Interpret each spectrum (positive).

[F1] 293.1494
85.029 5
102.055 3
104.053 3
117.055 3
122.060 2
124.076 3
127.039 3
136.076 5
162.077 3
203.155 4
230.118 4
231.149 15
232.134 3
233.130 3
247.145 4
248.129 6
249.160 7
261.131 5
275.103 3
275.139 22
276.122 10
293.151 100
Ion formula C15H21N2O4+; adduct and structure open. Confidence 0.99. Retention time: 2.9 min.
Annotated peaks: m/z 293.151 C15H21N2O4+ (precursor); m/z 275.139 C15H19N2O3+ loss of H2O; m/z 249.160 C14H21N2O2+ loss of CO2; m/z 248.129 C14H18NO3+ loss of CH3NO; m/z 247.145 C14H19N2O2+ loss of CH2O2; m/z 232.134 C14H18NO2+ loss of CH3NO2; m/z 231.149 C14H19N2O+ loss of CH2O3; m/z 230.118 C14H16NO2+ loss of CH5NO2; m/z 203.155 C13H19N2+ loss of C2H2O4; m/z 162.077 C6H12NO4+; m/z 136.076 C8H10NO+; m/z 127.039 C6H7O3+; m/z 124.076 C7H10NO+; m/z 122.060 C7H8NO+; m/z 117.055 C5H9O3+; m/z 102.055 C4H8NO2+; m/z 85.029 C4H5O2+

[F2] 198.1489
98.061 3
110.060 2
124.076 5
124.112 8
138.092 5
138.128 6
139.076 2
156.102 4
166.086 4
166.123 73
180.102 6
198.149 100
Ion formula C11H20NO2+; adduct and structure open. Confidence 1.00. Retention time: 2.8 min.
Annotated peaks: m/z 198.149 C11H20NO2+ (precursor); m/z 166.123 C10H16NO+ loss of CH4O; m/z 156.102 C8H14NO2+ loss of C3H6; m/z 138.128 C9H16N+ loss of C2H4O2; m/z 138.092 C8H12NO+ loss of C3H8O; m/z 124.112 C8H14N+ loss of C3H6O2; m/z 124.076 C7H10NO+ loss of C4H10O; m/z 98.061 C5H8NO+

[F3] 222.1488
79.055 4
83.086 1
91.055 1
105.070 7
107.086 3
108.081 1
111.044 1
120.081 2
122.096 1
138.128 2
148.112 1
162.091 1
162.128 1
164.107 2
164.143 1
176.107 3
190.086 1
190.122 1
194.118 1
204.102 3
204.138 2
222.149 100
Ion formula C13H20NO2+; adduct and structure open. Confidence 0.93. Retention time: 2.5 min.
Annotated peaks: m/z 222.149 C13H20NO2+ (precursor); m/z 204.138 C13H18NO+ loss of H2O; m/z 194.118 C11H16NO2+ loss of C2H4; m/z 190.122 C12H16NO+ loss of CH4O; m/z 176.107 C11H14NO+ loss of C2H6O; m/z 164.143 C11H18N+ loss of C2H2O2; m/z 164.107 C10H14NO+ loss of C3H6O; m/z 162.128 C11H16N+ loss of C2H4O2; m/z 162.091 C10H12NO+ loss of C3H8O; m/z 148.112 C10H14N+ loss of C3H6O2; m/z 138.128 C9H16N+ loss of C4H4O2; m/z 122.096 C8H12N+; m/z 120.081 C8H10N+; m/z 111.044 C6H7O2+; m/z 108.081 C7H10N+; m/z 107.086 C8H11+; m/z 105.070 C8H9+; m/z 91.055 C7H7+; m/z 83.086 C6H11+; m/z 79.055 C6H7+

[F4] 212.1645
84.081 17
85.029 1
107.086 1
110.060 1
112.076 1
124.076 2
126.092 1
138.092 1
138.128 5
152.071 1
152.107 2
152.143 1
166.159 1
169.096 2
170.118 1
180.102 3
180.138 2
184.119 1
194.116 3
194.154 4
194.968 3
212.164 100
Ion formula C12H22NO2+; adduct and structure open. Confidence 0.99. Retention time: 2.9 min.
Annotated peaks: m/z 212.164 C12H22NO2+ (precursor); m/z 194.154 C12H20NO+ loss of H2O; m/z 180.138 C11H18NO+ loss of CH4O; m/z 170.118 C9H16NO2+ loss of C3H6; m/z 166.159 C11H20N+ loss of CH2O2; m/z 152.143 C10H18N+ loss of C2H4O2; m/z 152.107 C9H14NO+ loss of C3H8O; m/z 138.128 C9H16N+ loss of C3H6O2; m/z 138.092 C8H12NO+ loss of C4H10O; m/z 126.092 C7H12NO+ loss of C5H10O; m/z 124.076 C7H10NO+ loss of C5H12O; m/z 112.076 C6H10NO+; m/z 110.060 C6H8NO+; m/z 107.086 C8H11+; m/z 85.029 C4H5O2+; m/z 84.081 C5H10N+

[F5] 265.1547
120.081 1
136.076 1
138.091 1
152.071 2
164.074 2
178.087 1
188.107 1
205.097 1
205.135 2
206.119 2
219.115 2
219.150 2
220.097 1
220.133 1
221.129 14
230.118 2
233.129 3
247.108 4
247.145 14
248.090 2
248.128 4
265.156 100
Ion formula C14H21N2O3+; adduct and structure open. Confidence 0.99. Retention time: 2.6 min.
Annotated peaks: m/z 265.156 C14H21N2O3+ (precursor); m/z 247.145 C14H19N2O2+ loss of H2O; m/z 233.129 C13H17N2O2+ loss of CH4O; m/z 230.118 C14H16NO2+ loss of H2O + NH3; m/z 221.129 C12H17N2O2+ loss of C2H4O; m/z 220.133 C13H18NO2+ loss of CH3NO; m/z 220.097 C12H14NO3+ loss of C2H7N; m/z 219.150 C13H19N2O+ loss of CH2O2; m/z 206.119 C12H16NO2+ loss of C2H5NO; m/z 205.097 C11H13N2O2+ loss of C3H8O; m/z 188.107 C12H14NO+ loss of C2H7NO2; m/z 178.087 C10H12NO2+ loss of C4H9NO; m/z 152.071 C8H10NO2+; m/z 138.091 C8H12NO+; m/z 136.076 C8H10NO+; m/z 120.081 C8H10N+

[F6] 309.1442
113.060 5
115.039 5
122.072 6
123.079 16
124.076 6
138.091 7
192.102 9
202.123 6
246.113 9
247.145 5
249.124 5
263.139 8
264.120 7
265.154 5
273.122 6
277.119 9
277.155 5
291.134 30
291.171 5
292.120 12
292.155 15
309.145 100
Ion formula C15H21N2O5+; adduct and structure open. Confidence 0.98. Retention time: 2.9 min.
Annotated peaks: m/z 309.145 C15H21N2O5+ (precursor); m/z 292.120 C15H18NO5+ loss of NH3; m/z 291.134 C15H19N2O4+ loss of H2O; m/z 277.119 C14H17N2O4+ loss of CH4O; m/z 263.139 C14H19N2O3+ loss of CH2O2; m/z 249.124 C13H17N2O3+ loss of C2H4O2; m/z 247.145 C14H19N2O2+ loss of CH2O3; m/z 246.113 C14H16NO3+ loss of CH5NO2; m/z 202.123 C13H16NO+; m/z 192.102 C11H14NO2+; m/z 138.091 C8H12NO+; m/z 124.076 C7H10NO+; m/z 115.039 C5H7O3+; m/z 113.060 C6H9O2+

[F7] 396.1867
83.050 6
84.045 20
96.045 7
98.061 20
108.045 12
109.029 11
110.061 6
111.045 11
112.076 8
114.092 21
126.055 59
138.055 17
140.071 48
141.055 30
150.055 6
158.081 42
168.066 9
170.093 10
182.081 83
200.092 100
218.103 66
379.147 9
Ion C16H30NO10+, likely [M+H]+ of C16H29NO10; structure open. Class: Organooxygen compounds. Confidence 0.96. Retention time: 2.7 min.
Annotated peaks: m/z 218.103 C9H16NO5+; m/z 200.092 C9H14NO4+; m/z 182.081 C9H12NO3+; m/z 168.066 C8H10NO3+; m/z 158.081 C7H12NO3+; m/z 150.055 C8H8NO2+; m/z 141.055 C7H9O3+; m/z 140.071 C7H10NO2+; m/z 138.055 C7H8NO2+; m/z 126.055 C6H8NO2+; m/z 114.092 C6H12NO+; m/z 112.076 C6H10NO+; m/z 111.045 C6H7O2+; m/z 110.061 C6H8NO+; m/z 109.029 C6H5O2+; m/z 108.045 C6H6NO+; m/z 98.061 C5H8NO+; m/z 96.045 C5H6NO+; m/z 84.045 C4H6NO+; m/z 83.050 C5H7O+

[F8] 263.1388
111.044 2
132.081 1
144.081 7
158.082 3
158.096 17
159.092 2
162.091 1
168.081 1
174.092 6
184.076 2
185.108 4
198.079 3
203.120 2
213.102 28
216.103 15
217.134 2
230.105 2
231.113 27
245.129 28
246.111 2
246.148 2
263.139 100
Ion formula C14H19N2O3+; adduct and structure open. Confidence 1.00. Retention time: 2.9 min.
Annotated peaks: m/z 263.139 C14H19N2O3+ (precursor); m/z 245.129 C14H17N2O2+ loss of H2O; m/z 231.113 C13H15N2O2+ loss of CH4O; m/z 217.134 C13H17N2O+ loss of CH2O2; m/z 216.103 C13H14NO2+ loss of CH5NO; m/z 213.102 C13H13N2O+ loss of CH6O2; m/z 185.108 C12H13N2+ loss of C2H6O3; m/z 184.076 C12H10NO+ loss of C2H9NO2; m/z 174.092 C11H12NO+ loss of C3H7NO2; m/z 168.081 C12H10N+ loss of C2H9NO3; m/z 162.091 C10H12NO+; m/z 159.092 C10H11N2+; m/z 158.096 C11H12N+; m/z 158.082 C7H12NO3+; m/z 144.081 C10H10N+; m/z 132.081 C9H10N+; m/z 111.044 C6H7O2+

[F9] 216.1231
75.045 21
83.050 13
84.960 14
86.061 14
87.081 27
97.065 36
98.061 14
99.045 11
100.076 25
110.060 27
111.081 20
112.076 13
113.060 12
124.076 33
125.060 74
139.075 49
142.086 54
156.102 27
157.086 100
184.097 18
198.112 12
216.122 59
No confident match or formula. Retention time: 2.6 min.

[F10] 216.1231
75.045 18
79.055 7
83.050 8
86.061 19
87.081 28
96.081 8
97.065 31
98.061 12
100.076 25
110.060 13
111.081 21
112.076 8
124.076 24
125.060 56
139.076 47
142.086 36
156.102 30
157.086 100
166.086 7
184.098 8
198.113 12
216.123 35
Ion formula C10H18NO4+; adduct and structure open. Confidence 1.00. Retention time: 2.7 min.
Annotated peaks: m/z 216.123 C10H18NO4+ (precursor); m/z 198.113 C10H16NO3+ loss of H2O; m/z 184.098 C9H14NO3+ loss of CH4O; m/z 166.086 C9H12NO2+ loss of CH6O2; m/z 157.086 C8H13O3+ loss of C2H5NO; m/z 156.102 C8H14NO2+ loss of C2H4O2; m/z 142.086 C7H12NO2+ loss of C3H6O2; m/z 139.076 C8H11O2+ loss of C2H7NO2; m/z 125.060 C7H9O2+ loss of C3H9NO2; m/z 124.076 C7H10NO+ loss of C3H8O3; m/z 112.076 C6H10NO+; m/z 111.081 C7H11O+; m/z 110.060 C6H8NO+; m/z 100.076 C5H10NO+; m/z 98.061 C5H8NO+; m/z 97.065 C6H9O+; m/z 96.081 C6H10N+; m/z 87.081 C5H11O+; m/z 86.061 C4H8NO+; m/z 83.050 C5H7O+; m/z 79.055 C6H7+; m/z 75.045 C3H7O2+

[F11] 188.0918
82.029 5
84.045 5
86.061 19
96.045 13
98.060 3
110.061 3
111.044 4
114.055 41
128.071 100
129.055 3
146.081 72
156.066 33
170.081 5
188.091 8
Ion formula C8H14NO4+; adduct and structure open. Class: Organooxygen compounds. Confidence 1.00. Retention time: 2.7 min.
Annotated peaks: m/z 188.091 C8H14NO4+ (precursor); m/z 170.081 C8H12NO3+ loss of H2O; m/z 156.066 C7H10NO3+ loss of CH4O; m/z 146.081 C6H12NO3+ loss of C2H2O; m/z 128.071 C6H10NO2+ loss of C2H4O2; m/z 114.055 C5H8NO2+ loss of C3H6O2; m/z 96.045 C5H6NO+ loss of C3H8O3; m/z 86.061 C4H8NO+; m/z 84.045 C4H6NO+; m/z 82.029 C4H4NO+

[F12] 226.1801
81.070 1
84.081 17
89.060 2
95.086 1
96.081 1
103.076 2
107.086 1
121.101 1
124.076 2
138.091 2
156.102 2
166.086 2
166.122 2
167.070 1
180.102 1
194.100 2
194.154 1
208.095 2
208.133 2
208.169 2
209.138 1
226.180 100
Ion formula C13H24NO2+; adduct and structure open. Confidence 0.96. Retention time: 2.5 min.
Annotated peaks: m/z 226.180 C13H24NO2+ (precursor); m/z 194.154 C12H20NO+ loss of CH4O; m/z 166.122 C10H16NO+ loss of C3H8O; m/z 156.102 C8H14NO2+ loss of C5H10; m/z 138.091 C8H12NO+ loss of C5H12O; m/z 124.076 C7H10NO+; m/z 121.101 C9H13+; m/z 107.086 C8H11+; m/z 103.076 C5H11O2+; m/z 96.081 C6H10N+; m/z 95.086 C7H11+; m/z 84.081 C5H10N+; m/z 81.070 C6H9+

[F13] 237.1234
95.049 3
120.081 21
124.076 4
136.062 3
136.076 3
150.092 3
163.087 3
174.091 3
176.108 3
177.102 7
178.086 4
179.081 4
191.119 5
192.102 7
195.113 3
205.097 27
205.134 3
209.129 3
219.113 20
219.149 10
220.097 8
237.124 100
Ion formula C12H17N2O3+; adduct and structure open. Confidence 1.00. Retention time: 2.6 min.
Annotated peaks: m/z 237.124 C12H17N2O3+ (precursor); m/z 220.097 C12H14NO3+ loss of NH3; m/z 219.113 C12H15N2O2+ loss of H2O; m/z 209.129 C11H17N2O2+ loss of CO; m/z 205.097 C11H13N2O2+ loss of CH4O; m/z 195.113 C10H15N2O2+ loss of C2H2O; m/z 192.102 C11H14NO2+ loss of CH3NO; m/z 191.119 C11H15N2O+ loss of CH2O2; m/z 179.081 C9H11N2O2+ loss of C3H6O; m/z 178.086 C10H12NO2+ loss of C2H5NO; m/z 177.102 C10H13N2O+ loss of C2H4O2; m/z 176.108 C11H14NO+ loss of CH3NO2; m/z 174.091 C11H12NO+ loss of CH5NO2; m/z 163.087 C9H11N2O+ loss of C3H6O2; m/z 150.092 C9H12NO+ loss of C3H5NO2; m/z 136.076 C8H10NO+; m/z 124.076 C7H10NO+; m/z 120.081 C8H10N+; m/z 95.049 C6H7O+

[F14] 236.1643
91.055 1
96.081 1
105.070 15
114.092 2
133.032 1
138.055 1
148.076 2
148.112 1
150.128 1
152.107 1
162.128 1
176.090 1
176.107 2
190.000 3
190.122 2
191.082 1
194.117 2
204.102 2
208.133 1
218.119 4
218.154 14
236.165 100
Ion formula C14H22NO2+; adduct and structure open. Confidence 0.99. Retention time: 2.9 min.
Annotated peaks: m/z 236.165 C14H22NO2+ (precursor); m/z 218.154 C14H20NO+ loss of H2O; m/z 208.133 C12H18NO2+ loss of C2H4; m/z 190.122 C12H16NO+ loss of C2H6O; m/z 162.128 C11H16N+ loss of C3H6O2; m/z 152.107 C9H14NO+ loss of C5H8O; m/z 150.128 C10H16N+ loss of C4H6O2; m/z 148.112 C10H14N+ loss of C4H8O2; m/z 148.076 C9H10NO+ loss of C5H12O; m/z 138.055 C7H8NO2+ loss of C7H14; m/z 114.092 C6H12NO+; m/z 105.070 C8H9+; m/z 96.081 C6H10N+; m/z 91.055 C7H7+

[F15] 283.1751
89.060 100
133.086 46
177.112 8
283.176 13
Putatively Hexaethylene glycol (C12H26O7, [M+H]+): C(COCCOCCOCCOCCO)OCCO. (Organic oxygen compounds > Organooxygen compounds). Retention time: 2.6 min.
Annotated peaks: m/z 283.176 C12H27O7+ (precursor); m/z 177.112 C8H17O4+ from *CCOCCOCCOCCO; m/z 89.060 C4H9O2+ from *CCOCCO

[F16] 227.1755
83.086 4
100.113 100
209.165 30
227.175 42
Ion formula C12H23N2O2+; adduct and structure open. Confidence 1.00. Retention time: 2.7 min.
Annotated peaks: m/z 227.175 C12H23N2O2+ (precursor); m/z 209.165 C12H21N2O+ loss of H2O; m/z 100.113 C6H14N+; m/z 83.086 C6H11+

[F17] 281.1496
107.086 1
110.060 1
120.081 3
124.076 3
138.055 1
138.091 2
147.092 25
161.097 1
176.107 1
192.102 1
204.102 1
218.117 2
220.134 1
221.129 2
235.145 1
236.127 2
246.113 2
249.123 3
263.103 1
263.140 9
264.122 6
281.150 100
Ion formula C14H21N2O4+; adduct and structure open. Confidence 0.91. Retention time: 2.9 min.
Annotated peaks: m/z 281.150 C14H21N2O4+ (precursor); m/z 263.140 C14H19N2O3+ loss of H2O; m/z 246.113 C14H16NO3+ loss of H2O + NH3; m/z 235.145 C13H19N2O2+ loss of CH2O2; m/z 221.129 C12H17N2O2+ loss of C2H4O2; m/z 220.134 C13H18NO2+ loss of CH3NO2; m/z 218.117 C13H16NO2+ loss of CH5NO2; m/z 204.102 C12H14NO2+ loss of C2H7NO2; m/z 192.102 C11H14NO2+ loss of C3H7NO2; m/z 176.107 C11H14NO+; m/z 161.097 C11H13O+; m/z 147.092 C9H11N2+; m/z 138.091 C8H12NO+; m/z 138.055 C7H8NO2+; m/z 124.076 C7H10NO+; m/z 120.081 C8H10N+; m/z 110.060 C6H8NO+; m/z 107.086 C8H11+

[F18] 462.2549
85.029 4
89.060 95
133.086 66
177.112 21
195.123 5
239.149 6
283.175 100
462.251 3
Ion C18H40NO12+, likely [M+NH4]+ of C18H36O12; structure open. Class: Organooxygen compounds. Confidence 0.98. Retention time: 2.7 min.
Annotated peaks: m/z 462.251 C18H40NO12+ (precursor); m/z 283.175 C12H27O7+; m/z 239.149 C10H23O6+; m/z 195.123 C8H19O5+; m/z 177.112 C8H17O4+; m/z 89.060 C4H9O2+
Ranked candidates for C18H36O12 [M+NH4]+: OCCOCCOCCOCCOCCOCCOC1OC(CO)C(O)C(O)C1O (in silico), p=0.20; none of these, p=0.80

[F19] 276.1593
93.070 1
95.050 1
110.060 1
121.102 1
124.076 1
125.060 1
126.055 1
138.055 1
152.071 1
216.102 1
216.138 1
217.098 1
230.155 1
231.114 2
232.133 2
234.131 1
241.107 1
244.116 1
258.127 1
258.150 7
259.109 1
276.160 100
Ion formula C16H22NO3+; adduct and structure open. Confidence 0.97. Retention time: 3.0 min.
Annotated peaks: m/z 276.160 C16H22NO3+ (precursor); m/z 258.150 C16H20NO2+ loss of H2O; m/z 258.127 C16H18O3+•; m/z 230.155 C15H20NO+ loss of CH2O2; m/z 216.138 C14H18NO+ loss of C2H4O2; m/z 216.102 C13H14NO2+ loss of C3H8O; m/z 152.071 C8H10NO2+; m/z 138.055 C7H8NO2+; m/z 126.055 C6H8NO2+; m/z 125.060 C7H9O2+; m/z 124.076 C7H10NO+; m/z 121.102 C9H13+; m/z 110.060 C6H8NO+; m/z 95.050 C6H7O+; m/z 93.070 C7H9+

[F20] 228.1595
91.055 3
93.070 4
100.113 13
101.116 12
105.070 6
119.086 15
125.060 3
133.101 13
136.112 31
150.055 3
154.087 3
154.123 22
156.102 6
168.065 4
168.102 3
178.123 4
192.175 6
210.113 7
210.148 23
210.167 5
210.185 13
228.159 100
Ion C12H22NO3+, likely [M+H]+ of C12H21NO3; structure open. Confidence 0.92. Retention time: 3.0 min.
Annotated peaks: m/z 228.159 C12H22NO3+ (precursor); m/z 178.123 C11H16NO+ loss of CH6O2; m/z 168.102 C9H14NO2+ loss of C3H8O; m/z 156.102 C8H14NO2+ loss of C4H8O; m/z 154.123 C9H16NO+ loss of C3H6O2; m/z 154.087 C8H12NO2+ loss of C4H10O; m/z 136.112 C9H14N+ loss of C3H8O3; m/z 125.060 C7H9O2+; m/z 119.086 C9H11+; m/z 105.070 C8H9+; m/z 100.113 C6H14N+; m/z 93.070 C7H9+; m/z 91.055 C7H7+

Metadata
Source given for the study: environmental samples
Instrument: Q Exactive
Preparation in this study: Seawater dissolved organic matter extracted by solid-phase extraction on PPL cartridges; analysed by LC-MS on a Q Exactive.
Material: seawater dissolved organic matter
Setting: California Current Ecosystem, open ocean
Extract: solid-phase extraction, PPL cartridge
Title: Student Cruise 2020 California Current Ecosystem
